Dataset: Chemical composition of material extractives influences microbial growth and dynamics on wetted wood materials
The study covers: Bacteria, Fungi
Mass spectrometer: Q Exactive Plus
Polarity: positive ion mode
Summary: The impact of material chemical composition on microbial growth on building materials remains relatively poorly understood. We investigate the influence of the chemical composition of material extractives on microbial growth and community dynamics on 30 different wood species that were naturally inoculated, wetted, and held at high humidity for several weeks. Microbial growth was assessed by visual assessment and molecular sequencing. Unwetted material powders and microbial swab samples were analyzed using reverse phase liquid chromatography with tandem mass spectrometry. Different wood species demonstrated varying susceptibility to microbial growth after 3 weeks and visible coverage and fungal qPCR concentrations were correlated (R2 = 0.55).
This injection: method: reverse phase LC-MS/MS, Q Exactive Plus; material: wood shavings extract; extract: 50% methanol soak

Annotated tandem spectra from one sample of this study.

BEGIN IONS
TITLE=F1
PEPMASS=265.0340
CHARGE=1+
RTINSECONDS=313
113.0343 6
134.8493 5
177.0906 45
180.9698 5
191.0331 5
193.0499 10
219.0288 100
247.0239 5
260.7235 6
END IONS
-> The ion is C12H9O7+.
Annotated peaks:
247.0239 = C12H7O6+ (loss of H2O)
219.0288 = C11H7O5+ (loss of CH2O2)
193.0499 = C10H9O4+ (loss of C2O3)
191.0331 = C10H7O4+ (loss of C2H2O3)

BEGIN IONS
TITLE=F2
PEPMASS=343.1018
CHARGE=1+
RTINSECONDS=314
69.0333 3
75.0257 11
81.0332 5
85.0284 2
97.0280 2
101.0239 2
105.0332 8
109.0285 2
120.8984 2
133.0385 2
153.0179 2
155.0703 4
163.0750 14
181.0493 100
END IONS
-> Ion formula probably C15H19O9+.
Annotated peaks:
181.0493 = C9H9O4+
163.0750 = C10H11O2+
155.0703 = C8H11O3+
105.0332 = C7H5O+
81.0332 = C5H5O+

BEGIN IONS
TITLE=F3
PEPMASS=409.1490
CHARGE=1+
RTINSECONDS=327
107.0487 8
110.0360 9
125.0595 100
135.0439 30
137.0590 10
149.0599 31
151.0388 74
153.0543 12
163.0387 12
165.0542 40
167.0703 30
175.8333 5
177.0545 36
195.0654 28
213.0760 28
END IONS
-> C20H25O9+; most likely C20H24O9 as [M+H]+. No structure assigned.
Structure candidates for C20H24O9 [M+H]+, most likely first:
COc1cc(C(=O)C(CO)Oc2ccc(C(O)C(O)CO)cc2OC)ccc1O (in silico) (8%)
COc1cc(C(O)C(CO)Oc2c(OC)cc(C(=O)CO)cc2OC)ccc1O (3%)
none of these (89%)
Annotated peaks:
213.0760 = C10H13O5+
195.0654 = C10H11O4+
177.0545 = C10H9O3+
167.0703 = C9H11O3+
165.0542 = C9H9O3+
163.0387 = C9H7O3+
153.0543 = C8H9O3+
151.0388 = C8H7O3+
149.0599 = C9H9O2+
137.0590 = C8H9O2+
135.0439 = C8H7O2+
125.0595 = C7H9O2+
107.0487 = C7H7O+

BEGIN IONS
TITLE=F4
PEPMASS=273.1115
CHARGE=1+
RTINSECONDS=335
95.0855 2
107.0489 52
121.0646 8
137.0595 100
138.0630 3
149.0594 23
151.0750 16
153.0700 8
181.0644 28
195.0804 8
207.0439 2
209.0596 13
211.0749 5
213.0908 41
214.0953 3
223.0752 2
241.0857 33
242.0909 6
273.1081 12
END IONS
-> Level 3: related to the [M+H]+ ion of Rhapontigenin, COc1ccc(C=Cc2cc(O)cc(O)c2)cc1O, with +CH2 (+14.0157 Da). That gives C16H16O4 ([M+H]+). The scaffold is a hypothesis.
Annotated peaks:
241.0857 = C15H13O3+ (loss of CH4O)
223.0752 = C15H11O2+ (loss of CH6O2)
213.0908 = C14H13O2+ (loss of C2H4O2)
209.0596 = C14H9O2+ (loss of C2H8O2)
195.0804 = C14H11O+ (loss of C2H6O3)
181.0644 = C13H9O+ (loss of C3H8O3)
153.0700 = C12H9+
151.0750 = C9H11O2+
149.0594 = C9H9O2+
137.0595 = C8H9O2+
121.0646 = C8H9O+
107.0489 = C7H7O+
95.0855 = C7H11+

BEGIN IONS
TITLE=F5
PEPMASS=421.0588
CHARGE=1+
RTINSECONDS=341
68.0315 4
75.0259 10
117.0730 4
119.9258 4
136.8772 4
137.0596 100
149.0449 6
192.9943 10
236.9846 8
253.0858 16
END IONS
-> Precursor ion composition C19H17O9S+; no structure assigned.
Annotated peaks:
253.0858 = C16H13O3+
192.9943 = C9H5O3S+
149.0449 = C5H9O5+
137.0596 = C8H9O2+
75.0259 = C3H7S+
